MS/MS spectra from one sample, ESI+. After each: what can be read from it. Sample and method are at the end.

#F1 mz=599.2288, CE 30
{(155.043,58) C4H8N2NaO3+, (180.027,46) C6H7NNaO4+, (223.105,50) C9H16N2NaO3+, (239.064,38) C8H12N2NaO5+, (269.111,62) C10H18N2NaO5+, (294.142,103), (366.127,103), (383.153,125), (439.179,43), (467.174,56), (485.185,72), (510.217,80) C20H33N5NaO9+ loss of C2H3NO3, (582.202,112) C22H33N5NaO12+ loss of NH3, (599.228,999) C22H36N6NaO12+ precursor}
Annotation: C22H36N6NaO12+; most likely C22H36N6O12 as [M+Na]+. No structure assigned. Another ion of the same compound would help confirm this. (p = 0.93).

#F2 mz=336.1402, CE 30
{(74.061,304) C3H8NO+, (84.045,119) C4H6NO+, (101.071,126) C4H9N2O+, (102.055,162) C4H8NO2+, (106.050,130) C3H8NO3+, (140.071,292) C7H10NO2+, (168.065,168) C8H10NO3+, (185.092,96) C8H13N2O3+, (199.071,79) C8H11N2O4+, (203.103,630) C8H15N2O4+, (217.082,107) C8H13N2O5+, (231.097,999) C9H15N2O5+, (318.129,143) C12H20N3O7+ loss of H2O, (336.140,183) C12H22N3O8+ precursor}
Annotation: Ion formula C12H22N3O8+; adduct and structure open. (p = 1.00).

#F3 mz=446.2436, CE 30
{(70.066,629) C4H8N+, (84.081,265) C5H10N+, (101.108,67) C5H13N2+, (104.053,136) C4H10NS+, (127.087,43) C6H11N2O+, (129.102,374) C6H13N2O+, (130.069,116) C6H12NS+, (130.086,129) C6H12NO2+, (147.113,244) C6H15N2O2+, (175.090,102) C7H15N2OS+, (226.155,129) C11H20N3O2+, (244.165,637) C11H22N3O3+, (315.202,41) C14H27N4O4+, (446.243,999) C19H36N5O5S+ precursor}
Annotation: C19H36N5O5S+; most likely C19H35N5O5S as [M+H]+. No structure assigned. (p = 0.99).
Ranked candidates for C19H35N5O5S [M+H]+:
CSCCC(N)C(=O)NC(C)C(=O)N1CCCC1C(=O)NC(CCCCN)C(=O)O (in silico) (0.23)
something else (0.77)

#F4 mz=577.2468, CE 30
{(72.081,999) C4H10N+, (74.061,117) C3H8NO+, (84.045,119) C4H6NO+, (133.061,163) C4H9N2O3+, (171.076,208) C7H11N2O3+, (189.087,173) C7H13N2O4+, (217.082,491) C8H13N2O5+, (227.066,211) C9H11N2O5+, (229.118,171) C10H17N2O4+, (244.092,266) C9H14N3O5+, (262.103,192) C9H16N3O6+, (316.150,153) C13H22N3O6+, (445.193,341) C18H29N4O9+, (577.246,411) C22H37N6O12+ precursor}
Annotation: C22H37N6O12+; most likely C22H36N6O12 as [M+H]+. No structure assigned. Class: Carboxylic acids and derivatives. (p = 0.97).
Ranked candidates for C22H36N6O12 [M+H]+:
CC(C)C(NC(=O)C(CC(=O)O)NC(=O)C(N)C(C)O)C(=O)NC(CCC(=O)O)C(=O)NC(CC(N)=O)C(=O)O (in silico) (0.13)
something else (0.87)

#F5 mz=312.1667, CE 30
{(72.081,154) C4H10N+, (83.061,14), (95.061,28), (110.071,634) C5H8N3+, (129.102,199) C6H13N2O+, (156.077,999) C6H10N3O2+, (195.087,13), (209.139,16), (237.134,15), (255.145,18), (276.145,21), (277.129,45) C13H17N4O3+ loss of H2O + NH3, (294.155,39), (312.166,463) C13H22N5O4+ precursor}
Annotation: C13H22N5O4+; most likely C13H21N5O4 as [M+H]+. No structure assigned. (p = 0.99).
Ranked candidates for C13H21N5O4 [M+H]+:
CC(C)C(NC(=O)CN)C(=O)NC(Cc1cnc[nH]1)C(=O)O (0.46)
something else (0.54)

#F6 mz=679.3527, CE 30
{(70.066,99) C4H8N+, (110.072,607) C5H8N3+, (147.076,61) C5H11N2O3+, (155.093,204) C6H11N4O+, (244.129,199) C10H18N3O4+, (248.114,54), (249.098,142), (266.124,205), (288.109,108), (305.135,81), (323.146,116), (408.235,103), (436.230,193), (679.352,999) C29H47N10O9+ precursor}
Annotation: C29H47N10O9+; most likely C29H46N10O9 as [M+H]+. No structure assigned. (p = 1.00).
Ranked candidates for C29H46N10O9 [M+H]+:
CC(C)CC(NC(=O)CNC(=O)C(CCC(N)=O)NC(=O)C(N)Cc1cnc[nH]1)C(=O)N1CCCC1C(=O)NC(CCC(N)=O)C(=O)O (0.42)
CCC(C)C(NC(=O)CNC(=O)C(CCC(N)=O)NC(=O)C(N)Cc1cnc[nH]1)C(=O)N1CCCC1C(=O)NC(CCC(N)=O)C(=O)O (in silico) (0.05)
something else (0.53)

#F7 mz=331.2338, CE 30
{(70.066,29) C4H8N+, (84.081,603) C5H10N+, (86.097,461) C5H12N+, (101.108,30) C5H13N2+, (129.102,609) C6H13N2O+, (130.086,220) C6H12NO2+, (147.113,341) C6H15N2O2+, (157.133,340) C8H17N2O+, (185.128,50) C9H17N2O2+, (197.165,59), (203.139,28) C9H19N2O3+, (242.186,58) C12H24N3O2+ loss of C3H7NO2, (260.197,38) C12H26N3O3+ loss of C3H5NO, (331.233,999) C15H31N4O4+ precursor}
Annotation: Level 3: related to the [M+H]+ ion of alanylprolyllysine, CC(N)C(=O)N1CCCC1C(=O)NC(CCCCN)C(=O)O, with +CH4 (+16.0313 Da). That gives C15H30N4O4 ([M+H]+). Treat the relationship as a lead only.

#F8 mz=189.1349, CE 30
{(57.045,12), (60.081,395) C3H10N+, (70.066,125) C4H8N+, (74.072,86), (84.081,999) C5H10N+, (115.087,21), (116.071,105) C5H10NO2+ loss of C2H7N3, (130.086,730) C6H12NO2+ loss of CH5N3, (133.097,12), (144.113,53) C6H14N3O+ loss of CH3NO, (144.138,37), (158.092,22), (172.108,22), (189.135,128) C7H17N4O2+ precursor}
Annotation: Ion formula C7H17N4O2+; adduct and structure open. (p = 1.00).

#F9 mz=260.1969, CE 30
{(56.050,14) C3H6N+, (84.081,999) C5H10N+, (86.097,31) C5H12N+, (101.108,44) C5H13N2+, (112.076,11), (129.102,203) C6H13N2O+, (130.086,41) C6H12NO2+, (147.113,139) C6H15N2O2+, (197.165,18) C11H21N2O+ loss of CH5NO2, (242.186,11) C12H24N3O2+ loss of H2O, (243.170,140) C12H23N2O3+ loss of NH3, (260.197,287) C12H26N3O3+ precursor}
Annotation: Level 2: H-Lys-Leu-OH | C12H25N3O3 | [M+H]+ | NCCCCC(N)C(=O)NC(CC(C)C)C(=O)O Stereochemistry is not determined.

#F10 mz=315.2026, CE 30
{(56.050,59), (70.066,765) C4H8N+ pyrrolinium (proline/pyrrolidine immonium), (84.081,276) C5H10N+, (101.108,39) C5H13N2+, (104.053,108), (129.102,201) C6H13N2O+, (130.086,208) C6H12NO2+, (141.102,242) C7H13N2O+, (147.113,383) C6H15N2O2+, (169.097,165) C8H13N2O2+, (226.155,142) C11H20N3O2+ loss of C3H7NO2, (244.165,474) C11H22N3O3+ loss of C3H5NO, (297.192,37) C14H25N4O3+ loss of H2O, (315.202,999) C14H27N4O4+ precursor}
Annotation: C14H26N4O4, seen as [M+H]+. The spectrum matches alanylprolyllysine, CC(N)C(=O)N1CCCC1C(=O)NC(CCCCN)C(=O)O (MSI level 2).

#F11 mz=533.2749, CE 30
{(70.066,389) C4H8N+, (84.081,169) C5H10N+, (86.097,34) C5H12N+, (101.108,40) C5H13N2+, (129.102,237) C6H13N2O+, (130.086,90) C6H12NO2+, (143.081,299) C6H11N2O2+, (147.113,215) C6H15N2O2+, (191.085,210) C7H15N2O2S+, (219.080,184) C8H15N2O3S+, (226.155,106) C11H20N3O2+, (244.165,486) C11H22N3O3+, (315.202,68) C14H27N4O4+, (533.274,999) C22H41N6O7S+ precursor}
Annotation: C22H41N6O7S+; most likely C22H40N6O7S as [M+H]+. No structure assigned. (p = 0.97).

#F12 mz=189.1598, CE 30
{(60.081,382) C3H10N+, (70.066,68) C4H8N+, (74.072,36), (84.081,999) C5H10N+, (116.071,48) C5H10NO2+ loss of C4H11N, (130.086,717) C6H12NO2+ loss of C3H9N, (144.113,19), (144.138,33), (189.160,394) C9H21N2O2+ precursor}
Annotation: Ion formula C9H21N2O2+; adduct and structure open. (p = 1.00).

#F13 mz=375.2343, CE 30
{(56.050,41) C3H6N+, (70.066,64) C4H8N+, (84.081,255) C5H10N+, (86.097,60) C5H12N+, (104.053,73), (116.071,91) C5H10NO2+, (129.102,999) C6H13N2O+, (147.113,21), (173.128,94) C8H17N2O2+, (175.119,71) C6H15N4O2+, (215.121,49), (244.165,20), (260.142,276), (375.234,263) C15H31N6O5+ precursor}
Annotation: C15H31N6O5+; most likely C15H30N6O5 as [M+H]+. No structure assigned. (p = 0.92).

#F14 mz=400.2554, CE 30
{(70.066,331) C4H8N+, (72.081,81) C4H10N+, (84.081,103) C5H10N+, (110.071,21) C5H8N3+, (127.087,315) C6H11N2O+, (129.102,116) C6H13N2O+, (130.086,71) C6H12NO2+, (147.113,139) C6H15N2O2+, (155.081,320) C7H11N2O2+, (226.155,75) C11H20N3O2+, (244.165,128) C11H22N3O3+, (254.149,35) C12H20N3O3+, (301.187,87) C13H25N4O4+ loss of C5H9NO, (400.255,999) C18H34N5O5+ precursor}
Annotation: C18H34N5O5+; most likely C18H33N5O5 as [M+H]+. No structure assigned. Class: Polypeptides. (p = 1.00).
Ranked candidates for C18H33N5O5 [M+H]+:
CC(C)C(N)C(=O)NCC(=O)N1CCCC1C(=O)NC(CCCCN)C(=O)O (in silico) (0.20)
something else (0.80)

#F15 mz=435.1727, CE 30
{(60.045,227) C2H6NO+, (84.045,711) C4H6NO+, (87.056,153) C3H7N2O+, (102.055,500) C4H8NO2+, (130.050,282) C5H8NO3+, (131.082,999) C5H11N2O2+, (148.060,249) C5H10NO4+, (159.076,798) C6H11N2O3+, (241.082,343) C10H13N2O5+, (259.092,955) C10H15N2O6+, (277.103,591) C10H17N2O7+, (288.119,604) C11H18N3O6+, (417.161,103) C16H25N4O9+ loss of H2O, (435.172,513) C16H27N4O10+ precursor}
Annotation: C16H27N4O10+; most likely C16H26N4O10 as [M+H]+. No structure assigned. (p = 0.99).
Ranked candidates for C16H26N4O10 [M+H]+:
CC(NC(=O)C(N)CO)C(=O)NC(CCC(=O)O)C(=O)NC(CCC(=O)O)C(=O)O (in silico) (0.13)
something else (0.87)

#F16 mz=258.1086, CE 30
{(84.045,999) C4H6NO+, (86.097,34), (104.107,308), (125.000,34), (129.066,146) C5H9N2O2+, (130.050,377) C5H8NO3+, (147.076,67) C5H11N2O3+, (167.082,41) C8H11N2O2+ loss of C2H5NO3, (195.076,92) C9H11N2O3+ loss of CH5NO2, (213.087,53) C9H13N2O4+ loss of CH3NO, (223.071,124) C10H11N2O4+ loss of H2O + NH3, (240.098,63) C10H14N3O4+ loss of H2O, (241.082,295) C10H13N2O5+ loss of NH3, (258.109,119) C10H16N3O5+ precursor}
Annotation: Ion formula C10H16N3O5+; adduct and structure open. Another ion of the same compound would help confirm this. (p = 0.98).

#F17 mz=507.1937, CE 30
{(74.061,364) C3H8NO+, (84.045,923) C4H6NO+, (102.055,428) C4H8NO2+, (130.050,350) C5H8NO3+, (140.070,441) C7H10NO2+, (148.060,342) C5H10NO4+, (168.065,255) C8H10NO3+, (203.102,856) C8H15N2O4+, (231.097,700) C9H15N2O5+, (241.082,504) C10H13N2O5+, (259.092,999) C10H15N2O6+, (277.103,757) C10H17N2O7+, (360.140,427) C14H22N3O8+, (507.193,562) C19H31N4O12+ precursor}
Annotation: C19H31N4O12+; most likely C19H30N4O12 as [M+H]+. No structure assigned. Class: Polypeptides. (p = 1.00).
Ranked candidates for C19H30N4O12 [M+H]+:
CC(O)C(N)C(=O)NC(CCC(=O)O)C(=O)NC(CCC(=O)O)C(=O)NC(CCC(=O)O)C(=O)O (in silico) (0.11)
something else (0.89)

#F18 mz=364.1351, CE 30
{(60.045,236) C2H6NO+, (84.045,226) C4H6NO+, (102.055,192) C4H8NO2+, (126.055,321) C6H8NO2+, (130.050,124) C5H8NO3+, (144.066,108) C6H10NO3+, (148.060,493) C5H10NO4+, (154.050,274) C7H8NO3+, (171.076,222) C7H11N2O3+, (189.087,753) C7H13N2O4+, (217.082,999) C8H13N2O5+, (241.082,68) C10H13N2O5+, (259.092,83) C10H15N2O6+, (364.135,215) C13H22N3O9+ precursor}
Annotation: C13H22N3O9+; most likely C13H21N3O9 as [M+H]+. No structure assigned. (p = 0.94).
Ranked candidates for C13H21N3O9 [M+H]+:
Asp-Thr-Glu, CC(O)C(NC(=O)C(N)CC(=O)O)C(=O)NC(CCC(=O)O)C(=O)O (0.18)
Ser-Glu-Glu, NC(CO)C(=O)NC(CCC(=O)O)C(=O)NC(CCC(=O)O)C(=O)O (0.05)
something else (0.77)

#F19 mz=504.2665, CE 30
{(70.066,122) C4H8N+, (84.081,391) C5H10N+, (86.097,624) C5H12N+, (129.102,401) C6H13N2O+, (130.086,297) C6H12NO2+, (147.113,443) C6H15N2O2+, (181.060,96) C8H9N2O3+, (199.071,108) C8H11N2O4+, (227.066,90) C9H11N2O5+, (245.077,146) C9H13N2O6+, (247.111,70) C16H13N3+•, (260.197,390) C12H26N3O3+, (486.256,112) C21H36N5O8+ loss of H2O, (504.266,999) C21H38N5O9+ precursor}
Annotation: C21H38N5O9+; most likely C21H37N5O9 as [M+H]+. No structure assigned. (p = 0.98).
Ranked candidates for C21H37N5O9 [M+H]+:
CCC(C)C(NC(=O)C(CC(=O)O)NC(=O)C(N)CCC(=O)O)C(=O)NC(CCCCN)C(=O)O (in silico) (0.15)
something else (0.85)

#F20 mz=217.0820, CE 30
{(56.050,12), (60.045,215) C2H6NO+, (70.029,15), (84.045,609) C4H6NO+, (88.040,64) C3H6NO2+, (98.060,24), (106.050,999) C3H8NO3+, (116.034,62) C4H6NO3+, (126.055,102) C6H8NO2+ loss of C2H5NO3, (144.065,51) C6H10NO3+ loss of C2H3NO2, (154.050,28), (171.076,78) C7H11N2O3+ loss of CH2O2, (199.071,94) C8H11N2O4+ loss of H2O, (217.082,113) C8H13N2O5+ precursor}
Annotation: Ion formula C8H13N2O5+; adduct and structure open. (p = 1.00).

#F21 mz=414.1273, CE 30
{(70.066,649) C4H8N+, (72.081,383) C4H10N+, (84.081,291) C5H10N+, (110.071,171) C5H8N3+, (129.102,535) C6H13N2O+, (141.102,998) C7H13N2O+, (148.060,477) C5H10NO4+, (159.113,504) C7H15N2O2+, (169.097,337) C8H13N2O2+, (173.092,145) C7H13N2O3+, (187.107,321) C8H15N2O3+, (215.139,199) C10H19N2O3+, (244.165,167) C11H22N3O3+, (316.150,999) C13H22N3O6+ loss of H3PO4}
Annotation: C13H25N3O10P+; most likely C13H24N3O10P as [M+H]+. No structure assigned. (p = 0.98).
Ranked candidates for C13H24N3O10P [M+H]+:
CC(C)C(NC(=O)C(N)COP(=O)(O)O)C(=O)NC(CCC(=O)O)C(=O)O (in silico) (0.21)
something else (0.79)

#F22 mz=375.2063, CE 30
{(56.050,44) C3H6N+, (61.011,19), (70.066,47) C4H8N+, (84.081,222) C5H10N+, (101.108,16), (104.053,81) C4H10NS+, (116.071,81) C5H10NO2+, (129.102,999) C6H13N2O+, (167.118,16), (215.121,50) C10H19N2OS+, (243.116,16), (244.165,20), (260.142,349) C11H22N3O2S+, (375.205,205) C16H31N4O4S+ precursor}
Annotation: C16H31N4O4S+; most likely C16H30N4O4S as [M+H]+. No structure assigned. (p = 1.00).
Ranked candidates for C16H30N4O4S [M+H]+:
Met-Lys-Pro, CSCCC(N)C(=O)NC(CCCCN)C(=O)N1CCCC1C(=O)O (0.47)
Lys-Met-Pro, CSCCC(NC(=O)C(N)CCCCN)C(=O)N1CCCC1C(=O)O (0.04)
something else (0.49)

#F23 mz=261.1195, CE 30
{(84.045,549) C4H6NO+, (84.081,897) C5H10N+, (85.085,536), (87.056,534) C3H7N2O+, (116.034,561) C4H6NO3+, (130.050,787) C5H8NO3+, (133.061,602) C4H9N2O3+, (136.039,442) C7H6NO2+, (147.076,608) C5H11N2O3+, (185.055,999) C7H9N2O4+ loss of C2H8N2O, (202.082,715) C7H12N3O4+ loss of C2H5NO, (226.082,558) C9H12N3O4+ loss of H2O + NH3, (227.066,946), (244.092,885) C9H14N3O5+ loss of NH3}
Annotation: C9H17N4O5+; most likely C9H16N4O5 as [M+H]+. No structure assigned. (p = 0.96).
Ranked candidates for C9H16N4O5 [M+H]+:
Asn-Gln, NC(=O)CCC(NC(=O)C(N)CC(N)=O)C(=O)O (0.12)
Glutaminyl-asparagine, NC(=O)CCC(N)C(=O)NC(CC(N)=O)C(=O)O (0.06)
something else (0.82)

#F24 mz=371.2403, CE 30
{(60.056,31), (70.066,474) C4H8N+, (112.087,122) C5H10N3+, (157.108,80) C6H13N4O+, (175.119,67) C6H15N4O2+, (195.112,43) C10H15N2O2+, (215.139,161) C10H19N2O3+, (254.161,84) C11H20N5O2+, (255.145,45) C11H19N4O3+, (272.171,76) C11H22N5O3+ loss of C5H9NO, (312.191,32) C15H26N3O4+ loss of CH5N3, (353.229,52) C16H29N6O3+ loss of H2O, (354.213,55), (371.239,999) C16H31N6O4+ precursor}
Annotation: C16H31N6O4+; most likely C16H30N6O4 as [M+H]+. No structure assigned. Class: Carboxylic acids and derivatives. (p = 0.98).
Ranked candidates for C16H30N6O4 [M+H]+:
Arg-Pro-Val, CC(C)C(NC(=O)C1CCCN1C(=O)C(N)CCCN=C(N)N)C(=O)O (0.18)
something else (0.82)

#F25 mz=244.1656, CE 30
{(70.066,999) C4H8N+, (84.045,24), (84.081,399) C5H10N+, (86.097,21), (101.108,73) C5H13N2+, (116.071,22), (129.102,230) C6H13N2O+, (130.086,149) C6H12NO2+, (147.113,233) C6H15N2O2+ loss of C5H7NO, (169.060,17), (209.128,36), (226.155,91) C11H20N3O2+ loss of H2O, (227.138,24), (244.165,395) C11H22N3O3+ precursor}
Annotation: Ion formula C11H22N3O3+; adduct and structure open. Class: Carboxylic acids and derivatives. May be an in-source fragment. (p = 1.00).

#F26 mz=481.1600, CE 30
{(56.050,66) C3H6N+, (57.034,45) C3H5O+, (84.045,75) C4H6NO+, (127.087,94) C6H11N2O+, (134.045,64) C4H8NO4+, (138.055,999) C7H8NO2+, (155.081,136) C7H11N2O2+, (202.053,275) C8H12NO3S+, (219.079,429) C8H15N2O3S+, (245.076,126) C9H13N2O6+, (263.087,119) C9H15N2O7+, (348.122,143) C13H22N3O6S+, (417.160,73), (481.159,331) C17H29N4O10S+ precursor}
Annotation: C17H29N4O10S+; most likely C17H28N4O10S as [M+H]+. No structure assigned. Class: Polypeptides. (p = 0.99).
Ranked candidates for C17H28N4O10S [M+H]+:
CC(N)C(=O)NC(CCS(C)=O)C(=O)NC(CCC(=O)O)C(=O)NC(CC(=O)O)C(=O)O (in silico) (0.13)
something else (0.87)

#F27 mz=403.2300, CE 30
{(60.056,58), (70.066,173) C4H8N+, (72.081,191) C4H10N+, (100.076,49) C5H10NO+, (102.055,46) C4H8NO2+, (112.087,45) C5H10N3+, (116.071,112) C5H10NO2+, (158.092,173) C6H12N3O2+, (175.119,318) C6H15N4O2+, (183.113,133) C9H15N2O2+, (201.123,141) C9H17N2O3+, (274.187,205) C11H24N5O3+, (385.219,64) C16H29N6O5+ loss of H2O, (403.229,999) C16H31N6O6+ precursor}
Annotation: C16H31N6O6+; most likely C16H30N6O6 as [M+H]+. No structure assigned. (p = 0.94).

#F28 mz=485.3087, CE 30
{(70.066,500) C4H8N+, (84.081,226) C5H10N+, (86.097,975) C5H12N+, (129.102,213) C6H13N2O+, (130.086,105) C6H12NO2+, (131.118,272) C6H15N2O+, (147.113,245) C6H15N2O2+, (208.097,65) C11H14NO3+, (225.123,77) C11H17N2O3+, (226.155,148) C11H20N3O2+, (242.150,97) C11H20N3O3+, (244.165,858) C11H22N3O3+, (355.198,62) C16H27N4O5+, (485.308,999) C22H41N6O6+ precursor}
Annotation: C22H41N6O6+; most likely C22H40N6O6 as [M+H]+. No structure assigned. (p = 0.99).
Ranked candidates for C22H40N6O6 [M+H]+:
CCC(C)C(N)C(=O)NC(CCC(N)=O)C(=O)N1CCCC1C(=O)NC(CCCCN)C(=O)O (in silico) (0.17)
CC(C)CC(N)C(=O)NC(CCC(N)=O)C(=O)N1CCCC1C(=O)NC(CCCCN)C(=O)O (in silico) (0.03)
something else (0.80)

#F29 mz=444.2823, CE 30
{(70.066,719) C4H8N+, (72.081,167) C4H10N+, (84.081,141) C5H10N+, (129.102,226) C6H13N2O+, (147.113,138) C6H15N2O2+, (169.133,73) C9H17N2O+, (171.113,129) C8H15N2O2+, (199.107,100) C9H15N2O3+, (217.118,69) C9H17N2O4+, (229.154,65) C11H21N2O3+, (235.119,67), (244.165,101) C11H22N3O3+, (314.170,76) C14H24N3O5+, (444.281,999) C20H38N5O6+ precursor}
Annotation: C20H38N5O6+; most likely C20H37N5O6 as [M+H]+. No structure assigned. (p = 0.96).

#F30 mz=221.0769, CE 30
{(60.045,999) C2H6NO+, (70.066,11), (74.024,29), (88.040,67) C3H6NO2+, (116.034,51) C4H6NO3+, (134.045,325) C4H8NO4+ loss of C3H5NO2, (157.061,31), (175.071,15), (185.056,12), (203.066,76) C7H11N2O5+ loss of H2O, (221.077,96) C7H13N2O6+ precursor}
Annotation: C7H13N2O6+; most likely C7H12N2O6 as [M+H]+. No structure assigned. (p = 1.00).
Ranked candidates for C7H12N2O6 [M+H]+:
H-ser-asp-oh, NC(CO)C(=O)NC(CC(=O)O)C(=O)O (0.48)
something else (0.52)

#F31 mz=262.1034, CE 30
{(84.045,999) C4H6NO+, (87.056,143) C3H7N2O+, (88.040,111) C3H6NO2+, (102.055,162) C4H8NO2+, (133.061,589) C4H9N2O3+, (139.050,81) C6H7N2O2+, (155.081,46) C7H11N2O2+, (181.061,282) C8H9N2O3+ loss of CH7NO3, (182.045,107) C8H8NO4+ loss of CH8N2O2, (199.071,162) C8H11N2O4+ loss of CH5NO2, (209.056,208) C9H9N2O4+ loss of 2 H2O + NH3, (226.082,162) C9H12N3O4+ loss of 2 H2O, (227.066,934) C9H11N2O5+ loss of H2O + NH3, (244.093,401) C9H14N3O5+ loss of H2O}
Annotation: Ion formula C9H16N3O6+; adduct and structure open. (p = 1.00).

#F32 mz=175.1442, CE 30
{(84.081,999) C5H10N+ loss of C3H9NO2, (85.065,14), (86.097,12), (88.022,21), (130.032,15), (130.086,639) C6H12NO2+ loss of C2H7N, (130.123,148) C7H16NO+ loss of CH3NO, (158.117,27), (175.144,390) C8H19N2O2+ precursor}
Annotation: C8H19N2O2+; most likely C8H18N2O2 as [M+H]+. No structure assigned. Class: Carboxylic acids and derivatives. (p = 0.81).
Ranked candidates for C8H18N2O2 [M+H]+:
N6,N6-Dimethyllysine, CN(C)CCCCC(N)C(=O)O (0.38)
2-amino-6-(ethylamino)hexanoic acid, CCNCCCCC(N)C(=O)O (0.05)
something else (0.57)

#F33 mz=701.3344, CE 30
{(70.066,58) C4H8N+, (77.925,38), (84.081,17) C5H10N+, (271.080,38), (317.133,73), (345.129,28), (363.138,52), (430.217,125), (436.216,19), (476.223,45) C19H31N7NaO6+, (573.276,144), (656.312,83) C28H43N9NaO8+ loss of CH3NO, (684.310,40) C29H43N9NaO9+ loss of NH3, (701.334,999) C29H46N10NaO9+ precursor}
Annotation: C29H46N10NaO9+; most likely C29H46N10O9 as [M+Na]+. No structure assigned. Class: Polypeptides. (p = 0.94).
Ranked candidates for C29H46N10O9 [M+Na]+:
CC(C)CC(NC(=O)CNC(=O)C(CCC(N)=O)NC(=O)C(N)Cc1cnc[nH]1)C(=O)N1CCCC1C(=O)NC(CCC(N)=O)C(=O)O (0.50)
CCC(C)C(NC(=O)CNC(=O)C(CCC(N)=O)NC(=O)C(N)Cc1cnc[nH]1)C(=O)N1CCCC1C(=O)NC(CCC(N)=O)C(=O)O (in silico) (0.07)
something else (0.43)
